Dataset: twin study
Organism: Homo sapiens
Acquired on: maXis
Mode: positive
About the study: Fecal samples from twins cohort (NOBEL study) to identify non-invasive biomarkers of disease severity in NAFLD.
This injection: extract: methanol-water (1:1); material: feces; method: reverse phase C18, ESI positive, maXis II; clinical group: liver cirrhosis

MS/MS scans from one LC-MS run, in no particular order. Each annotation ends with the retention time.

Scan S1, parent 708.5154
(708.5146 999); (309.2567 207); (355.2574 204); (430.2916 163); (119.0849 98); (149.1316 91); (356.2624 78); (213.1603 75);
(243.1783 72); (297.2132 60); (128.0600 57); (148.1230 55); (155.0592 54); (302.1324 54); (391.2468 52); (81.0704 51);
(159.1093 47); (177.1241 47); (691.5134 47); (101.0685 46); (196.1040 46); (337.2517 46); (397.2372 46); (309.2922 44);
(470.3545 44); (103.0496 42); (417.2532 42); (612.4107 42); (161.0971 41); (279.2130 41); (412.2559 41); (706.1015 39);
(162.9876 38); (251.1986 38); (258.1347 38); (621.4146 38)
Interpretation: Likely formula C42H71NO6 ([M+Na]+, ion C42H71NNaO6+). This ion alone may not settle the call. (p = 0.90). RT 9.0 min.
Assigned peaks: m/z 119.0849 C9H11+; m/z 148.1230 C11H16+•; m/z 149.1316 C11H17+; m/z 177.1241 C10H18NaO+; m/z 251.1986 C16H27O2+; m/z 309.2567 C23H33+; m/z 337.2517 C24H33O+; m/z 355.2574 C22H36NaO2+; m/z 391.2468 C23H35O5+; m/z 691.5134 C42H70NNaO5+•; m/z 708.5146 precursor

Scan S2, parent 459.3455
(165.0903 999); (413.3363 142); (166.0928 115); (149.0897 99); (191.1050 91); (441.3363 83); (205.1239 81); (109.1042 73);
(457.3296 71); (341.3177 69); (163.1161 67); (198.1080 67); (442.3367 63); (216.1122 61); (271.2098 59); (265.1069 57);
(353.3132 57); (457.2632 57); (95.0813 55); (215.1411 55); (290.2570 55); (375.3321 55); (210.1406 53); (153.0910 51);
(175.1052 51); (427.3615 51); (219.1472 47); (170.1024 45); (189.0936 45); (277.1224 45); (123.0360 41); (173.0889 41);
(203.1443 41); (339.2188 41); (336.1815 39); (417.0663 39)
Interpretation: Composition C29H47O4+; not identified further. Likely class: Prenol lipids. (p = 0.98). RT 7.1 min.
Assigned peaks: m/z 165.0903 C10H13O2+; m/z 191.1050 C12H15O2+; m/z 215.1411 C15H19O+; m/z 341.3177 C25H41+ (C4H6O4 lost)

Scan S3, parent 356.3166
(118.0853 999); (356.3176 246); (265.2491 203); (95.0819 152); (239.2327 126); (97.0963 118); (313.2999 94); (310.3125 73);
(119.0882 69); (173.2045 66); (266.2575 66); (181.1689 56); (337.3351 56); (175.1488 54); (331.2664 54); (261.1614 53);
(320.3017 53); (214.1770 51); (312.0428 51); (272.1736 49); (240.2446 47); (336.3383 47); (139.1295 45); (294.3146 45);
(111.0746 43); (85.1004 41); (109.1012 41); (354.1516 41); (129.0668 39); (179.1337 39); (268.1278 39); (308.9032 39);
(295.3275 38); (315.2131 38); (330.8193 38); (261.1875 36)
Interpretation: Composition C21H42NO3+; not identified further. Likely class: Carboxylic acids and derivatives. (p = 0.94). RT 6.6 min.
Assigned peaks: m/z 85.1004 C6H13+; m/z 109.1012 C8H13+; m/z 118.0853 C5H12NO2+; m/z 294.3146 C20H40N+ (CH2O3 lost); m/z 356.3176 precursor

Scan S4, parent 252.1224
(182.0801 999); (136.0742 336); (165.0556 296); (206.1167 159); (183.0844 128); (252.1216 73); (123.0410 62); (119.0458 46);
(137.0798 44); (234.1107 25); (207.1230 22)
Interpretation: [M+H]+ of C13H17NO4. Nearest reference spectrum Tyr-C4:0, CCCC(=O)NC(Cc1ccc(O)cc1)C(=O)O; the fit is partial, so an isomer is as likely. RT 2.5 min.
Assigned peaks: m/z 136.0742 C8H10NO+ (C5H8O3 lost); m/z 165.0556 C12H7N+•; m/z 182.0801 C9H12NO3+ (C4H6O lost); m/z 206.1167 C12H16NO2+ (CH2O2 lost); m/z 252.1216 precursor

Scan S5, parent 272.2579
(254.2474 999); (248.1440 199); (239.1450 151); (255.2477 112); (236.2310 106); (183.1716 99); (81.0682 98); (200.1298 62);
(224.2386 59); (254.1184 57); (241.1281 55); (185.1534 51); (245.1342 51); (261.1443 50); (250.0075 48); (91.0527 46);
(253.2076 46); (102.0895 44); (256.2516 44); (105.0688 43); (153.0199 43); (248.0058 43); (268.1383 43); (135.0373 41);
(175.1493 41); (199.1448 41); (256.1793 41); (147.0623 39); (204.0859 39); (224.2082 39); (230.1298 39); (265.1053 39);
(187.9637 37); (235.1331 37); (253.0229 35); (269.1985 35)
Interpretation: Composition C16H34NO2+; not identified further. (p = 0.99). RT 3.8 min.
Assigned peaks: m/z 91.0527 C7H7+ (C9H27NO2 lost); m/z 105.0688 C8H9+ (C8H25NO2 lost); m/z 254.2474 C16H32NO+ (H2O lost)

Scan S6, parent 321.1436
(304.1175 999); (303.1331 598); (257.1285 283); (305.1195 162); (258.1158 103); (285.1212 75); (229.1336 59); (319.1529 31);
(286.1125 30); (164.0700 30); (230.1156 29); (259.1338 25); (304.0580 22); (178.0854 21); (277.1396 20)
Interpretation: Composition C16H21N2O5+; not identified further. (p = 1.00). RT 2.7 min.
Assigned peaks: m/z 285.1212 C16H17N2O3+ (2 H2O lost); m/z 303.1331 C16H19N2O4+ (H2O lost); m/z 304.1175 C16H18NO5+ (NH3 lost)

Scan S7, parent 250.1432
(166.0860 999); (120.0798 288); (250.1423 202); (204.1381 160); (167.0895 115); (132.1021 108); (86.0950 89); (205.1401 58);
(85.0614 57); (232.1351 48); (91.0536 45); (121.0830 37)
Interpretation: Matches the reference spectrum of 2-pentanamido-3-phenylpropanoic acid. Formula C14H19NO3, ion [M+H]+, structure CCCCC(=O)NC(Cc1ccccc1)C(=O)O. RT 3.1 min.
Assigned peaks: m/z 86.0950 C5H12N+ (C9H8O3 lost); m/z 91.0536 C7H7+ benzyl/tropylium; m/z 120.0798 C8H10N+ phenylalanine immonium; m/z 166.0860 C9H12NO2+ (C5H8O lost); m/z 250.1423 precursor

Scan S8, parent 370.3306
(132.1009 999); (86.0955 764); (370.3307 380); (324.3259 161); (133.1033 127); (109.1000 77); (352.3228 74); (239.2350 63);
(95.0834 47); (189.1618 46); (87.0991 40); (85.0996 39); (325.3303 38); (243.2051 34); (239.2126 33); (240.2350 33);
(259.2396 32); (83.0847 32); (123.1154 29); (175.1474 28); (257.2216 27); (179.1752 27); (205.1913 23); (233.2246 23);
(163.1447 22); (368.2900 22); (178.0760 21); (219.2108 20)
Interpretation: Likely formula C22H43NO3 ([M+H]+, ion C22H44NO3+). Likely class: Carboxylic acids and derivatives. (p = 0.96). RT 6.8 min.
Possible structures for C22H43NO3 [M+H]+ (probability): Leu-C16:0, CCCCCCCCCCCCCCCC(=O)NC(CC(C)C)C(=O)O (39%); N-Palmitoyl isoleucine, CCCCCCCCCCCCCCCC(=O)NC(C(=O)O)C(C)CC (15%); none of these (46%)
Assigned peaks: m/z 86.0955 C5H12N+; m/z 109.1000 C8H13+; m/z 132.1009 C6H14NO2+; m/z 189.1618 C14H21+ (C8H23NO3 lost); m/z 239.2350 C16H31O+ (C6H13NO2 lost); m/z 370.3307 precursor

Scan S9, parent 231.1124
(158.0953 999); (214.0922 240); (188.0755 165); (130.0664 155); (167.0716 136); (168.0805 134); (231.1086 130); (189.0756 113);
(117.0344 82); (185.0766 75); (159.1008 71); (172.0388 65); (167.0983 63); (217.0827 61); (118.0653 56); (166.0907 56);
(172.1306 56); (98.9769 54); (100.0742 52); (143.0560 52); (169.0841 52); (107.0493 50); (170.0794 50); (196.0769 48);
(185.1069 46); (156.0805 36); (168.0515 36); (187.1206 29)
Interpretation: Composition C13H15N2O2+; not identified further. (p = 0.99). RT 2.2 min.
Assigned peaks: m/z 100.0742 C5H10NO+ (C8H5NO lost); m/z 107.0493 C7H7O+ (C6H8N2O lost); m/z 118.0653 C8H8N+ (C5H7NO2 lost); m/z 158.0953 C11H12N+ (C2H3NO2 lost); m/z 167.0716 C12H9N+•; m/z 168.0805 C12H10N+ (CH5NO2 lost); m/z 172.0388 C10H6NO2+ (C3H9N lost); m/z 185.1069 C12H13N2+ (CH2O2 lost); m/z 231.1086 precursor

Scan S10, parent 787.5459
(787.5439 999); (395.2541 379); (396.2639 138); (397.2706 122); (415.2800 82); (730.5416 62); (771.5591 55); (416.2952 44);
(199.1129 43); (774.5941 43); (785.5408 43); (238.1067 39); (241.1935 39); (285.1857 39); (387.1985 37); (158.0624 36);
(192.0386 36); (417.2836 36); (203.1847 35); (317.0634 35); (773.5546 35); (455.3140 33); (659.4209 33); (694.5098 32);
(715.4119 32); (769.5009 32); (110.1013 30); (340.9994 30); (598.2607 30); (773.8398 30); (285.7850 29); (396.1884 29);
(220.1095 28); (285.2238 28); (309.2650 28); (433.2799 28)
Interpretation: Composition C48H76NaO7+; not identified further. This ion alone may not settle the call. (p = 0.91). RT 7.2 min.
Assigned peaks: m/z 241.1935 C18H25+; m/z 317.0634 C16H13O7+; m/z 396.2639 C26H36O3+•; m/z 417.2836 C22H41O7+; m/z 455.3140 C29H43O4+; m/z 659.4209 C40H60NaO6+ (C8H16O lost); m/z 787.5439 precursor
